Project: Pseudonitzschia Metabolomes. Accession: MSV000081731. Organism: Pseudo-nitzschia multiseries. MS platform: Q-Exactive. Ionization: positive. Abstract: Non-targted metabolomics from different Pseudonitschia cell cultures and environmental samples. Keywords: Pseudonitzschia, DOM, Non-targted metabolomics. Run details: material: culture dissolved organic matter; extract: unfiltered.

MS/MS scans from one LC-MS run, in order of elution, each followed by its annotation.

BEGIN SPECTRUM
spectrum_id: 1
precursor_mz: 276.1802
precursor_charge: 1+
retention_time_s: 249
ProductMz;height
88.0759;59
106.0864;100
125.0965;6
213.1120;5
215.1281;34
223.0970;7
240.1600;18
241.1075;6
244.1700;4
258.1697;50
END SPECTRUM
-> Likely formula C13H25NO5 ([M+H]+, ion C13H26NO5+).
Possible structures for C13H25NO5 [M+H]+ (probability): O=C(O)CCCCCCCC(=O)OCCNCCO (in silico), p=19%; O=C(O)CCCCCCCC(=O)N(CCO)CCO (in silico), p=5%; something else, p=76%
Annotated peaks: 88.0759: C4H10NO+ loss of C9H16O4; 106.0864: C4H12NO2+ loss of C9H14O3; 125.0965: C8H13O+ loss of C5H13NO4; 213.1120: C11H17O4+ loss of C2H9NO; 215.1281: C11H19O4+ loss of C2H7NO; 240.1600: C13H22NO3+ loss of 2 H2O; 258.1697: C13H24NO4+ loss of H2O

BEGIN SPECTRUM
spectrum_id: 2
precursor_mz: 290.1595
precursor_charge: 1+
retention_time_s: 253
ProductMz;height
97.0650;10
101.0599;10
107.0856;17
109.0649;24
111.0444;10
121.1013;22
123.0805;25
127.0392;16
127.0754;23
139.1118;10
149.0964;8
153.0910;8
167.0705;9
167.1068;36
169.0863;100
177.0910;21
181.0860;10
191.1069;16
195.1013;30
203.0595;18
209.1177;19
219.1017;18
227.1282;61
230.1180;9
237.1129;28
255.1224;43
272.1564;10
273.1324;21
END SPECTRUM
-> Composition C13H24NO6+; not identified further.
Annotated peaks: 97.0650: C6H9O+ loss of C7H15NO5; 101.0599: C5H9O2+ loss of C8H15NO4; 107.0856: C8H11+ loss of C5H13NO6; 109.0649: C7H9O+ loss of C6H15NO5; 111.0444: C6H7O2+ loss of C7H17NO4; 121.1013: C9H13+ loss of C4H11NO6; 123.0805: C8H11O+ loss of C5H13NO5; 127.0392: C6H7O3+ loss of C7H17NO3; 127.0754: C7H11O2+ loss of C6H13NO4; 139.1118: C9H15O+ loss of C4H9NO5; 149.0964: C10H13O+ loss of C3H11NO5; 153.0910: C9H13O2+ loss of C4H11NO4; 167.1068: C10H15O2+ loss of C3H9NO4; 169.0863: C9H13O3+ loss of C4H11NO3; 177.0910: C11H13O2+ loss of C2H11NO4; 181.0860: C10H13O3+ loss of C3H11NO3; 191.1069: C12H15O2+ loss of CH9NO4; 195.1013: C11H15O3+ loss of C2H9NO3; 209.1177: C12H17O3+ loss of CH7NO3; 219.1017: C13H15O3+ loss of H9NO3; 227.1282: C12H19O4+ loss of CH5NO2; 237.1129: C13H17O4+ loss of 2 H2O + NH3; 255.1224: C13H19O5+ loss of H2O + NH3

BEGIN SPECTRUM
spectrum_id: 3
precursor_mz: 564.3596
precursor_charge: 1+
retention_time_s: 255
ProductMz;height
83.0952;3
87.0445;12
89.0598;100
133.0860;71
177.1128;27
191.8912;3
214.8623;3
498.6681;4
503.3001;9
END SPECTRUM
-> C24H50O13, seen as [M+NH4]+; assigned to dodecaethylene glycol, OCCOCCOCCOCCOCCOCCOCCOCCOCCOCCOCCOCCO. Likely class: Organooxygen compounds.
Possible structures for C24H50O13 [M+NH4]+ (probability): dodecaethylene glycol, OCCOCCOCCOCCOCCOCCOCCOCCOCCOCCOCCOCCO, p=96%; something else, p=4%
Annotated peaks: 87.0445: C4H7O2+; 89.0598: C4H9O2+; 133.0860: C6H13O3+; 177.1128: C8H17O4+

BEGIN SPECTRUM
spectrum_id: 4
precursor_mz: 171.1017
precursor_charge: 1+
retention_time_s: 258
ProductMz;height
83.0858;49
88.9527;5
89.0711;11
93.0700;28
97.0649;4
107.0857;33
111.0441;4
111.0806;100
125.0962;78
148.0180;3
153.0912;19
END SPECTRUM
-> Likely formula C9H14O3 ([M+H]+, ion C9H15O3+).
Annotated peaks: 83.0858: C6H11+ loss of C3H4O3; 93.0700: C7H9+ loss of C2H6O3; 107.0857: C8H11+ loss of CH2O2 + H2O; 111.0806: C7H11O+ loss of C2H4O2; 125.0962: C8H13O+ loss of CH2O2; 153.0912: C9H13O2+ loss of H2O

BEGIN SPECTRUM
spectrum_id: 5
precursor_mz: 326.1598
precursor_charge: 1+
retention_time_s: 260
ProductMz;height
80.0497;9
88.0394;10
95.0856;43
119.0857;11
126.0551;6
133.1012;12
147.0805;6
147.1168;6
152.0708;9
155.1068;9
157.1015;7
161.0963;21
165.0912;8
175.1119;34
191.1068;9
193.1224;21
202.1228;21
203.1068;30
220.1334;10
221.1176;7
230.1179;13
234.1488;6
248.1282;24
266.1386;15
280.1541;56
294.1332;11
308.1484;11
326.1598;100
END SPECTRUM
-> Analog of 3-Pyrrolidineacetic acid, 2-carboxy-4-[(1Z,3E,5R)-5-carboxy-1-methyl-1,3-hexadien-1-yl]-, (2S,3S,4S)- (CC(=CC=CC(C)C(=O)O)C1CNC(C(=O)O)C1CC(=O)O); mass difference +14.0157, +CH2. Ion C16H24NO6+, neutral C16H23NO6. Most simply one more CH2 (methylated form or homolog), position undetermined. Treat the relationship as a lead only.
Annotated peaks: 80.0497: C5H6N+; 88.0394: C3H6NO2+; 95.0856: C7H11+; 119.0857: C9H11+; 126.0551: C6H8NO2+; 133.1012: C10H13+ loss of C6H11NO6; 147.0805: C10H11O+ loss of C6H13NO5; 147.1168: C11H15+ loss of C5H9NO6; 152.0708: C8H10NO2+ loss of C8H14O4; 155.1068: C9H15O2+ loss of C7H9NO4; 157.1015: C12H13+ loss of C4H11NO6; 161.0963: C11H13O+ loss of C5H11NO5; 165.0912: C10H13O2+ loss of C6H11NO4; 175.1119: C12H15O+ loss of C4H9NO5; 191.1068: C12H15O2+ loss of C4H9NO4; 193.1224: C12H17O2+ loss of C4H7NO4; 202.1228: C13H16NO+ loss of C3H8O5; 203.1068: C13H15O2+ loss of C3H9NO4; 220.1334: C13H18NO2+ loss of C3H6O4; 221.1176: C13H17O3+ loss of C3H7NO3; 230.1179: C14H16NO2+ loss of C2H8O4; 234.1488: C14H20NO2+ loss of C2H4O4; 248.1282: C14H18NO3+ loss of C2H6O3; 266.1386: C14H20NO4+ loss of C2H4O2; 280.1541: C15H22NO4+ loss of CH2O2; 294.1332: C15H20NO5+ loss of CH4O; 308.1484: C16H22NO5+ loss of H2O; 326.1598: C16H24NO6+ precursor

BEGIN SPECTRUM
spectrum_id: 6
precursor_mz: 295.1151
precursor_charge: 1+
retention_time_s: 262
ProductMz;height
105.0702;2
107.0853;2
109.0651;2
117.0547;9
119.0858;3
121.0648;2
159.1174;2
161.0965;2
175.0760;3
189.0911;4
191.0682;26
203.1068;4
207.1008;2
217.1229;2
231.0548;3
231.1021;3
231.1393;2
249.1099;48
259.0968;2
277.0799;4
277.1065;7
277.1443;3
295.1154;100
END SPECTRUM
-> Composition C13H20NaO6+; not identified further. This ion alone may not settle the call.
Annotated peaks: 109.0651: C7H9O+ loss of C6H11NaO5; 117.0547: C5H9O3+ loss of C8H11NaO3; 119.0858: C9H11+ loss of C4H9NaO6; 121.0648: C8H9O+ loss of C5H11NaO5; 159.1174: C12H15+ loss of CH5NaO6; 161.0965: C11H13O+ loss of C2H7NaO5; 175.0760: C11H11O2+ loss of C2H9NaO4; 189.0911: C12H13O2+ loss of CH7NaO4; 191.0682: C9H12NaO3+ loss of C4H8O3; 203.1068: C13H15O2+ loss of H5NaO4; 249.1099: C12H18NaO4+ loss of CH2O2; 295.1154: C13H20NaO6+ precursor

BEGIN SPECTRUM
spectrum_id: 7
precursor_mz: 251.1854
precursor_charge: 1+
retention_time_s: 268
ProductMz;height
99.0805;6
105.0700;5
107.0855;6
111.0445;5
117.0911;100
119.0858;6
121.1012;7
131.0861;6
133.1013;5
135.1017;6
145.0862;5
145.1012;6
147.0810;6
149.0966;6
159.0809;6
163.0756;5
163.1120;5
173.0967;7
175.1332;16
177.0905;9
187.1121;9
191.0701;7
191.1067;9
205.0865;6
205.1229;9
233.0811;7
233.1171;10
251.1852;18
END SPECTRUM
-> Likely formula C12H26O5 ([M+H]+, ion C12H27O5+). Likely class: Organooxygen compounds.
Annotated peaks: 99.0805: C6H11O+ loss of C6H16O4; 105.0700: C8H9+ loss of C4H18O5; 107.0855: C8H11+ loss of C4H16O5; 111.0445: C6H7O2+ loss of C6H20O3; 117.0911: C6H13O2+ loss of C6H14O3; 119.0858: C9H11+ loss of C3H16O5; 121.1012: C9H13+ loss of C3H14O5; 131.0861: C10H11+ loss of C2H16O5; 133.1013: C10H13+ loss of C2H14O5; 135.1017: C6H15O3+ loss of C6H12O2; 149.0966: C10H13O+ loss of C2H14O4; 163.1120: C11H15O+ loss of CH12O4; 175.1332: C9H19O3+ loss of C3H8O2; 251.1852: C12H27O5+ precursor

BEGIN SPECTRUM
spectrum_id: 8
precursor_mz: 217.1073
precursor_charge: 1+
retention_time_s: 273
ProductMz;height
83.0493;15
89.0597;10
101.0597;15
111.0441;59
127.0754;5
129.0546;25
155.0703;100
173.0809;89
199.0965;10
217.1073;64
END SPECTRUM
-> Composition C10H17O5+; not identified further.
Annotated peaks: 83.0493: C5H7O+ loss of C5H10O4; 89.0597: C4H9O2+ loss of C6H8O3; 101.0597: C5H9O2+ loss of C5H8O3; 111.0441: C6H7O2+ loss of C4H10O3; 127.0754: C7H11O2+ loss of C3H6O3; 129.0546: C6H9O3+ loss of C4H8O2; 155.0703: C8H11O3+ loss of C2H6O2; 173.0809: C8H13O4+ loss of C2H4O; 199.0965: C10H15O4+ loss of H2O; 217.1073: C10H17O5+ precursor

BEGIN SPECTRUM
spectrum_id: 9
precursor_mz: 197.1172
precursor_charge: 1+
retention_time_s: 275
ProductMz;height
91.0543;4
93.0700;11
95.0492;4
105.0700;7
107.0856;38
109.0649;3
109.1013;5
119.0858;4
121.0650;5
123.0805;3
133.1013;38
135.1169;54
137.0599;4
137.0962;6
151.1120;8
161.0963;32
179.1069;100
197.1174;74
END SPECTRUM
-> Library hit: Loliolide; C11H16O3; [M+H]+; CC1(C)CC(O)CC2(C)OC(=O)C=C12.
Annotated peaks: 91.0543: C7H7+ loss of C4H10O3; 93.0700: C7H9+ loss of C4H8O3; 95.0492: C6H7O+ loss of C5H10O2; 105.0700: C8H9+ loss of C3H8O3; 107.0856: C8H11+ loss of C3H6O3; 109.0649: C7H9O+ loss of C4H8O2; 109.1013: C8H13+ loss of C3H4O3; 119.0858: C9H11+ loss of C2H6O3; 121.0650: C8H9O+ loss of C3H8O2; 123.0805: C8H11O+ loss of C3H6O2; 133.1013: C10H13+ loss of CH2O2 + H2O; 135.1169: C10H15+ loss of CH2O3; 137.0599: C8H9O2+ loss of C3H8O; 137.0962: C9H13O+ loss of C2H4O2; 151.1120: C10H15O+ loss of CH2O2; 161.0963: C11H13O+ loss of 2 H2O; 179.1069: C11H15O2+ loss of H2O; 197.1174: C11H17O3+ precursor

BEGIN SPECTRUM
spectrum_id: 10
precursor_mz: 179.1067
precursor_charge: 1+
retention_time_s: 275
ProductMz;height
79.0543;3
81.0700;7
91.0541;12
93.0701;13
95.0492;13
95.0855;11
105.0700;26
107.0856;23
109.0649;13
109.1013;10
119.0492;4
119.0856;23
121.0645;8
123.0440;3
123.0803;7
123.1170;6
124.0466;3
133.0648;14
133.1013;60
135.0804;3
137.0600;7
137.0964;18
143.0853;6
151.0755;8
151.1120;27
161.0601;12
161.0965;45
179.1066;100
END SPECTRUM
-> Composition C11H15O2+; not identified further.
Annotated peaks: 79.0543: C6H7+ loss of C5H8O2; 81.0700: C6H9+ loss of C5H6O2; 91.0541: C7H7+ loss of C4H8O2; 93.0701: C7H9+ loss of C4H6O2; 95.0492: C6H7O+ loss of C5H8O; 95.0855: C7H11+ loss of C4H4O2; 105.0700: C8H9+ loss of C3H6O2; 107.0856: C8H11+ loss of C3H4O2; 109.0649: C7H9O+ loss of C4H6O; 109.1013: C8H13+ loss of C3H2O2; 119.0492: C8H7O+ loss of C3H8O; 119.0856: C9H11+ loss of C2H4O2; 121.0645: C8H9O+ loss of C3H6O; 123.0440: C7H7O2+ loss of C4H8; 123.0803: C8H11O+ loss of C3H4O; 123.1170: C9H15+ loss of C2O2; 133.0648: C9H9O+ loss of C2H6O; 133.1013: C10H13+ loss of CH2O2; 135.0804: C9H11O+ loss of C2H4O; 137.0600: C8H9O2+ loss of C3H6; 137.0964: C9H13O+ loss of C2H2O; 143.0853: C11H11+ loss of 2 H2O; 151.0755: C9H11O2+ loss of C2H4; 151.1120: C10H15O+ loss of CO; 161.0965: C11H13O+ loss of H2O; 179.1066: C11H15O2+ precursor

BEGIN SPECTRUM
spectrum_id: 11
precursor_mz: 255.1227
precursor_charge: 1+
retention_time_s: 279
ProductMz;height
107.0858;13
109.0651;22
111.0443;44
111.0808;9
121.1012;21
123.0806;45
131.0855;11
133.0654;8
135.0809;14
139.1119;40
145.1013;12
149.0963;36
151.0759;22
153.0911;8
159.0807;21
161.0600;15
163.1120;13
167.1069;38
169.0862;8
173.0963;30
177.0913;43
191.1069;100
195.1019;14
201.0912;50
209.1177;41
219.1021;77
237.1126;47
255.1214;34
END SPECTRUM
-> Likely formula C13H18O5 ([M+H]+, ion C13H19O5+).
Annotated peaks: 107.0858: C8H11+ loss of C5H8O5; 109.0651: C7H9O+ loss of C6H10O4; 111.0443: C6H7O2+ loss of C7H12O3; 111.0808: C7H11O+ loss of C6H8O4; 121.1012: C9H13+ loss of C4H6O5; 123.0806: C8H11O+ loss of C5H8O4; 131.0855: C10H11+ loss of C3H8O5; 133.0654: C9H9O+ loss of C4H10O4; 135.0809: C9H11O+ loss of C4H8O4; 139.1119: C9H15O+ loss of C4H4O4; 145.1013: C11H13+ loss of C2H6O5; 149.0963: C10H13O+ loss of C3H6O4; 151.0759: C9H11O2+ loss of C4H8O3; 153.0911: C9H13O2+ loss of C4H6O3; 159.0807: C11H11O+ loss of C2H8O4; 161.0600: C10H9O2+ loss of C3H10O3; 163.1120: C11H15O+ loss of C2H4O4; 167.1069: C10H15O2+ loss of C3H4O3; 169.0862: C9H13O3+ loss of C4H6O2; 173.0963: C12H13O+ loss of CH6O4; 177.0913: C11H13O2+ loss of C2H6O3; 191.1069: C12H15O2+ loss of CH2O2 + H2O; 195.1019: C11H15O3+ loss of C2H4O2; 201.0912: C13H13O2+ loss of 3 H2O; 209.1177: C12H17O3+ loss of CH2O2; 219.1021: C13H15O3+ loss of 2 H2O; 237.1126: C13H17O4+ loss of H2O; 255.1214: C13H19O5+ precursor

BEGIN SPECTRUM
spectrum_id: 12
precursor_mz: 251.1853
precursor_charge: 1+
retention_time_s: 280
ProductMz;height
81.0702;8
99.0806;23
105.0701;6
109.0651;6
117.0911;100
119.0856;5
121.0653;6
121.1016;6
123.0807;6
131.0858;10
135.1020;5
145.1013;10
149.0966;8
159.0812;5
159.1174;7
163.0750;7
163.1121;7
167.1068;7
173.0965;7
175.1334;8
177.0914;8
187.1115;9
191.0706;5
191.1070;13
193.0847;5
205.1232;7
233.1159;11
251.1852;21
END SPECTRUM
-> Likely formula C12H26O5 ([M+H]+, ion C12H27O5+). Likely class: Organooxygen compounds.
Annotated peaks: 81.0702: C6H9+ loss of C6H18O5; 99.0806: C6H11O+ loss of C6H16O4; 105.0701: C8H9+ loss of C4H18O5; 109.0651: C7H9O+ loss of C5H18O4; 117.0911: C6H13O2+ loss of C6H14O3; 119.0856: C9H11+ loss of C3H16O5; 121.0653: C8H9O+ loss of C4H18O4; 121.1016: C9H13+ loss of C3H14O5; 123.0807: C8H11O+ loss of C4H16O4; 131.0858: C10H11+ loss of C2H16O5; 135.1020: C6H15O3+ loss of C6H12O2; 149.0966: C10H13O+ loss of C2H14O4; 163.1121: C11H15O+ loss of CH12O4; 167.1068: C10H15O2+ loss of C2H12O3; 175.1334: C9H19O3+ loss of C3H8O2; 251.1852: C12H27O5+ precursor

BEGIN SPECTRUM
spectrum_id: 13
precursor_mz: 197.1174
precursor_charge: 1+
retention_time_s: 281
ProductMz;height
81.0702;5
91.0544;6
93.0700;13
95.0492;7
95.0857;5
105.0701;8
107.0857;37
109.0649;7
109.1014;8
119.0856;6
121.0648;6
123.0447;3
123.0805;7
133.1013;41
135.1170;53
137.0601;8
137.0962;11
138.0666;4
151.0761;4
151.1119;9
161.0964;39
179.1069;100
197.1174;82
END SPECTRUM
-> Putatively Loliolide (C11H16O3, [M+H]+): CC12CC(O)CC(C)(C)C1=CC(=O)O2. (Organoheterocyclic compounds > Benzofurans).
Annotated peaks: 81.0702: C6H9+ loss of C5H8O3; 91.0544: C7H7+ loss of C4H10O3; 93.0700: C7H9+ loss of C4H8O3; 95.0492: C6H7O+ loss of C5H10O2; 95.0857: C7H11+ loss of C4H6O3; 105.0701: C8H9+ loss of C3H8O3; 107.0857: C8H11+ loss of C3H6O3; 109.0649: C7H9O+ loss of C4H8O2; 109.1014: C8H13+ loss of C3H4O3; 119.0856: C9H11+ loss of C2H6O3; 121.0648: C8H9O+ loss of C3H8O2; 123.0447: C7H7O2+ loss of C4H10O; 123.0805: C8H11O+ loss of C3H6O2; 133.1013: C10H13+ loss of CH2O2 + H2O; 135.1170: C10H15+ loss of CH2O3; 137.0601: C8H9O2+ loss of C3H8O; 137.0962: C9H13O+ loss of C2H4O2; 151.0761: C9H11O2+ loss of C2H6O; 151.1119: C10H15O+ loss of CH2O2; 161.0964: C11H13O+ loss of 2 H2O; 179.1069: C11H15O2+ loss of H2O; 197.1174: C11H17O3+ precursor

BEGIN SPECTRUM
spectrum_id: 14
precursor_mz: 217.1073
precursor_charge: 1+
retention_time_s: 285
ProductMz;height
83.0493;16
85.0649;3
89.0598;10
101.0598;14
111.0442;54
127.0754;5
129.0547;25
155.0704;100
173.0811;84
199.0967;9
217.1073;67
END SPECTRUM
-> Composition C10H17O5+; not identified further. May be an in-source fragment.
Annotated peaks: 83.0493: C5H7O+ loss of C5H10O4; 89.0598: C4H9O2+ loss of C6H8O3; 101.0598: C5H9O2+ loss of C5H8O3; 111.0442: C6H7O2+ loss of C4H10O3; 127.0754: C7H11O2+ loss of C3H6O3; 129.0547: C6H9O3+ loss of C4H8O2; 155.0704: C8H11O3+ loss of C2H6O2; 173.0811: C8H13O4+ loss of C2H4O; 199.0967: C10H15O4+ loss of H2O; 217.1073: C10H17O5+ precursor

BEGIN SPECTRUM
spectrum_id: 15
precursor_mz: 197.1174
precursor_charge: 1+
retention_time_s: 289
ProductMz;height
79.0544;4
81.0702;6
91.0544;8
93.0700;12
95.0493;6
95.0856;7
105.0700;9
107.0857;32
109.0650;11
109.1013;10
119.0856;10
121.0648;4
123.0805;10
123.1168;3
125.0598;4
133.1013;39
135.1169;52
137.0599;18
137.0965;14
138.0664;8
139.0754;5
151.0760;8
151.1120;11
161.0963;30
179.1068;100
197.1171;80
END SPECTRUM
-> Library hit: Loliolide; C11H16O3; [M+H]+; C12=CC(=O)OC1(C)CC(O)CC2(C)C.
Annotated peaks: 79.0544: C6H7+ loss of C5H10O3; 81.0702: C6H9+ loss of C5H8O3; 91.0544: C7H7+ loss of C4H10O3; 93.0700: C7H9+ loss of C4H8O3; 95.0493: C6H7O+ loss of C5H10O2; 95.0856: C7H11+ loss of C4H6O3; 105.0700: C8H9+ loss of C3H8O3; 107.0857: C8H11+ loss of C3H6O3; 109.0650: C7H9O+ loss of C4H8O2; 109.1013: C8H13+ loss of C3H4O3; 119.0856: C9H11+ loss of C2H6O3; 121.0648: C8H9O+ loss of C3H8O2; 123.0805: C8H11O+ loss of C3H6O2; 123.1168: C9H15+ loss of C2H2O3; 133.1013: C10H13+ loss of CH2O2 + H2O; 135.1169: C10H15+ loss of CH2O3; 137.0599: C8H9O2+ loss of C3H8O; 137.0965: C9H13O+ loss of C2H4O2; 151.0760: C9H11O2+ loss of C2H6O; 151.1120: C10H15O+ loss of CH2O2; 161.0963: C11H13O+ loss of 2 H2O; 179.1068: C11H15O2+ loss of H2O; 197.1171: C11H17O3+ precursor

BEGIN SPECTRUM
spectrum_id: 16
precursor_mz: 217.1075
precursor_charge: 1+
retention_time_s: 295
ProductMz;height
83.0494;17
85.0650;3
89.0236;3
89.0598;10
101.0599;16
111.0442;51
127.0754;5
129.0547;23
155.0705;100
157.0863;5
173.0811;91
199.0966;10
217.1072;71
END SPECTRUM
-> Composition C10H17O5+; not identified further.
Annotated peaks: 83.0494: C5H7O+ loss of C5H10O4; 89.0598: C4H9O2+ loss of C6H8O3; 101.0599: C5H9O2+ loss of C5H8O3; 111.0442: C6H7O2+ loss of C4H10O3; 127.0754: C7H11O2+ loss of C3H6O3; 129.0547: C6H9O3+ loss of C4H8O2; 155.0705: C8H11O3+ loss of C2H6O2; 157.0863: C8H13O3+ loss of C2H4O2; 173.0811: C8H13O4+ loss of C2H4O; 199.0966: C10H15O4+ loss of H2O; 217.1072: C10H17O5+ precursor

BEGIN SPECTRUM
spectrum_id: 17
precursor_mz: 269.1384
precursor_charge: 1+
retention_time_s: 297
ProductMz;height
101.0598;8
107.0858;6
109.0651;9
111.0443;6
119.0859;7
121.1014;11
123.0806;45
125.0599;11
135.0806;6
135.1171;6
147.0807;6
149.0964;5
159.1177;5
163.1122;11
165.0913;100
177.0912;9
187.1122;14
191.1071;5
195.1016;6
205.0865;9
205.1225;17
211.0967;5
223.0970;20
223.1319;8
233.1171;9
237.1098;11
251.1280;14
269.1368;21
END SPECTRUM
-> Composition C14H21O5+; not identified further.
Annotated peaks: 101.0598: C5H9O2+ loss of C9H12O3; 107.0858: C8H11+ loss of C6H10O5; 109.0651: C7H9O+ loss of C7H12O4; 111.0443: C6H7O2+ loss of C8H14O3; 119.0859: C9H11+ loss of C5H10O5; 121.1014: C9H13+ loss of C5H8O5; 123.0806: C8H11O+ loss of C6H10O4; 125.0599: C7H9O2+ loss of C7H12O3; 135.0806: C9H11O+ loss of C5H10O4; 135.1171: C10H15+ loss of C4H6O5; 147.0807: C10H11O+ loss of C4H10O4; 149.0964: C10H13O+ loss of C4H8O4; 159.1177: C12H15+ loss of C2H6O5; 163.1122: C11H15O+ loss of C3H6O4; 165.0913: C10H13O2+ loss of C4H8O3; 177.0912: C11H13O2+ loss of C3H8O3; 187.1122: C13H15O+ loss of CH6O4; 191.1071: C12H15O2+ loss of C2H6O3; 195.1016: C11H15O3+ loss of C3H6O2; 205.0865: C12H13O3+ loss of C2H8O2; 205.1225: C13H17O2+ loss of CH2O2 + H2O; 211.0967: C11H15O4+ loss of C3H6O; 223.0970: C12H15O4+ loss of C2H6O; 233.1171: C14H17O3+ loss of 2 H2O; 251.1280: C14H19O4+ loss of H2O; 269.1368: C14H21O5+ precursor

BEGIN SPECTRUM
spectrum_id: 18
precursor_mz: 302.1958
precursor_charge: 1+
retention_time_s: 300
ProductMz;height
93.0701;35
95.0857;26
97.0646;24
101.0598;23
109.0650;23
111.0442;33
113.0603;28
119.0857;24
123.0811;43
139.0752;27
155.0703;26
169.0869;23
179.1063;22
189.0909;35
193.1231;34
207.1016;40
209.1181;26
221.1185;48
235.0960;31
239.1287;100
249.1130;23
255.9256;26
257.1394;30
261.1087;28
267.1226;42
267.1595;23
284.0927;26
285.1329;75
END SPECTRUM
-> Composition C15H28NO5+; not identified further.
Annotated peaks: 93.0701: C7H9+; 95.0857: C7H11+; 97.0646: C6H9O+; 101.0598: C5H9O2+; 109.0650: C7H9O+ loss of C8H19NO4; 111.0442: C6H7O2+ loss of C9H21NO3; 113.0603: C6H9O2+ loss of C9H19NO3; 119.0857: C9H11+ loss of C6H17NO5; 123.0811: C8H11O+ loss of C7H17NO4; 139.0752: C8H11O2+ loss of C7H17NO3; 155.0703: C8H11O3+ loss of C7H17NO2; 169.0869: C9H13O3+ loss of C6H15NO2; 189.0909: C12H13O2+ loss of C3H15NO3; 193.1231: C12H17O2+ loss of C3H11NO3; 207.1016: C12H15O3+ loss of C3H13NO2; 209.1181: C12H17O3+ loss of C3H11NO2; 221.1185: C13H17O3+ loss of C2H11NO2; 239.1287: C13H19O4+ loss of C2H9NO; 257.1394: C13H21O5+ loss of C2H7N; 267.1595: C15H23O4+ loss of H2O + NH3

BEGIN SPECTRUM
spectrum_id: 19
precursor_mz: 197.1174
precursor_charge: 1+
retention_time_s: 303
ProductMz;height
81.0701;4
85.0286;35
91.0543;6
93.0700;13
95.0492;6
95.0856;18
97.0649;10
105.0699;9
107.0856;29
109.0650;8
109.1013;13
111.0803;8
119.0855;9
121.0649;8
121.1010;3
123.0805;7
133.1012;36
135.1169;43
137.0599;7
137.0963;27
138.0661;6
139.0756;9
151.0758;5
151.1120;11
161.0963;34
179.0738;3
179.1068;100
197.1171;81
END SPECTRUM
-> [M+H]+, C11H16O3, CC1(C)CC(O)CC2(C)OC(=O)C=C12, Loliolide [level 2]. Class: Benzofurans.
Annotated peaks: 81.0701: C6H9+ loss of C5H8O3; 91.0543: C7H7+ loss of C4H10O3; 93.0700: C7H9+ loss of C4H8O3; 95.0492: C6H7O+ loss of C5H10O2; 95.0856: C7H11+ loss of C4H6O3; 105.0699: C8H9+ loss of C3H8O3; 107.0856: C8H11+ loss of C3H6O3; 109.0650: C7H9O+ loss of C4H8O2; 109.1013: C8H13+ loss of C3H4O3; 119.0855: C9H11+ loss of C2H6O3; 121.0649: C8H9O+ loss of C3H8O2; 123.0805: C8H11O+ loss of C3H6O2; 133.1012: C10H13+ loss of CH2O2 + H2O; 135.1169: C10H15+ loss of CH2O3; 137.0599: C8H9O2+ loss of C3H8O; 137.0963: C9H13O+ loss of C2H4O2; 151.0758: C9H11O2+ loss of C2H6O; 151.1120: C10H15O+ loss of CH2O2; 161.0963: C11H13O+ loss of 2 H2O; 179.1068: C11H15O2+ loss of H2O; 197.1171: C11H17O3+ precursor

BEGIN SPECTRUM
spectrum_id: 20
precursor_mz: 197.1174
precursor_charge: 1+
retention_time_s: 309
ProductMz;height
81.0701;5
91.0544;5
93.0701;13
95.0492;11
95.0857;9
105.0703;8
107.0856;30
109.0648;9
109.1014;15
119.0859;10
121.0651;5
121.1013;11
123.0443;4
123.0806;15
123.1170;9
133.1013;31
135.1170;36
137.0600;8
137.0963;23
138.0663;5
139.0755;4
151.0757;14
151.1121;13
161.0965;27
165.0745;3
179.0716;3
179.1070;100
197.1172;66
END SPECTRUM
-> C11H16O3, seen as [M+H]+. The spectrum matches Loliolide, CC1(C)CC(O)CC2(C)OC(=O)C=C12 (MSI level 2). Class: Benzofurans.
Annotated peaks: 81.0701: C6H9+ loss of C5H8O3; 91.0544: C7H7+ loss of C4H10O3; 93.0701: C7H9+ loss of C4H8O3; 95.0492: C6H7O+ loss of C5H10O2; 95.0857: C7H11+ loss of C4H6O3; 105.0703: C8H9+ loss of C3H8O3; 107.0856: C8H11+ loss of C3H6O3; 109.0648: C7H9O+ loss of C4H8O2; 109.1014: C8H13+ loss of C3H4O3; 119.0859: C9H11+ loss of C2H6O3; 121.0651: C8H9O+ loss of C3H8O2; 123.0443: C7H7O2+ loss of C4H10O; 123.0806: C8H11O+ loss of C3H6O2; 123.1170: C9H15+ loss of C2H2O3; 133.1013: C10H13+ loss of CH2O2 + H2O; 135.1170: C10H15+ loss of CH2O3; 137.0600: C8H9O2+ loss of C3H8O; 137.0963: C9H13O+ loss of C2H4O2; 151.0757: C9H11O2+ loss of C2H6O; 151.1121: C10H15O+ loss of CH2O2; 161.0965: C11H13O+ loss of 2 H2O; 179.1070: C11H15O2+ loss of H2O; 197.1172: C11H17O3+ precursor

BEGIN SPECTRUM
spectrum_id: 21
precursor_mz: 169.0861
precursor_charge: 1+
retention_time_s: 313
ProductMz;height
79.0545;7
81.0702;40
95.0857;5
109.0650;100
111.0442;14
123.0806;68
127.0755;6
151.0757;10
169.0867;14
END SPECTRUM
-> Composition C9H13O3+; not identified further.
Annotated peaks: 79.0545: C6H7+ loss of C3H6O3; 81.0702: C6H9+ loss of C3H4O3; 95.0857: C7H11+ loss of C2H2O3; 109.0650: C7H9O+ loss of C2H4O2; 111.0442: C6H7O2+ loss of C3H6O; 123.0806: C8H11O+ loss of CH2O2; 127.0755: C7H11O2+ loss of C2H2O; 151.0757: C9H11O2+ loss of H2O; 169.0867: C9H13O3+ precursor

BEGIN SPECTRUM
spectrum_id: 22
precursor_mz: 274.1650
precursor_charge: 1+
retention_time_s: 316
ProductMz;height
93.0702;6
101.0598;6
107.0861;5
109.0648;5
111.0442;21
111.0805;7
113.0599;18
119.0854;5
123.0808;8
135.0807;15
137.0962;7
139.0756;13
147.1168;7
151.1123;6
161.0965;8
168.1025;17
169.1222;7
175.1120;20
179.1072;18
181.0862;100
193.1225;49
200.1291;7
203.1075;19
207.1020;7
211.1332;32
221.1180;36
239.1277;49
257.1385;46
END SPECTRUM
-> Likely formula C13H20O5 ([M+NH4]+, ion C13H24NO5+).
Annotated peaks: 93.0702: C7H9+ loss of C6H15NO5; 101.0598: C5H9O2+ loss of C8H15NO3; 107.0861: C8H11+ loss of C5H13NO5; 109.0648: C7H9O+ loss of C6H15NO4; 111.0442: C6H7O2+ loss of C7H17NO3; 111.0805: C7H11O+ loss of C6H13NO4; 113.0599: C6H9O2+ loss of C7H15NO3; 119.0854: C9H11+ loss of C4H13NO5; 123.0808: C8H11O+ loss of C5H13NO4; 135.0807: C9H11O+ loss of C4H13NO4; 137.0962: C9H13O+ loss of C4H11NO4; 139.0756: C8H11O2+ loss of C5H13NO3; 147.1168: C11H15+ loss of C2H9NO5; 151.1123: C10H15O+ loss of C3H9NO4; 161.0965: C11H13O+ loss of C2H11NO4; 168.1025: C9H14NO2+ loss of C4H10O3; 169.1222: C10H17O2+ loss of C3H7NO3; 175.1120: C12H15O+ loss of CH9NO4; 179.1072: C11H15O2+ loss of C2H9NO3; 181.0862: C10H13O3+ loss of C3H11NO2; 193.1225: C12H17O2+ loss of CH7NO3; 200.1291: C10H18NO3+ loss of C3H6O2; 203.1075: C13H15O2+ loss of H9NO3; 207.1020: C12H15O3+ loss of CH9NO2; 211.1332: C12H19O3+ loss of CH5NO2; 221.1180: C13H17O3+ loss of 2 H2O + NH3; 239.1277: C13H19O4+ loss of H2O + NH3; 257.1385: C13H21O5+ loss of NH3
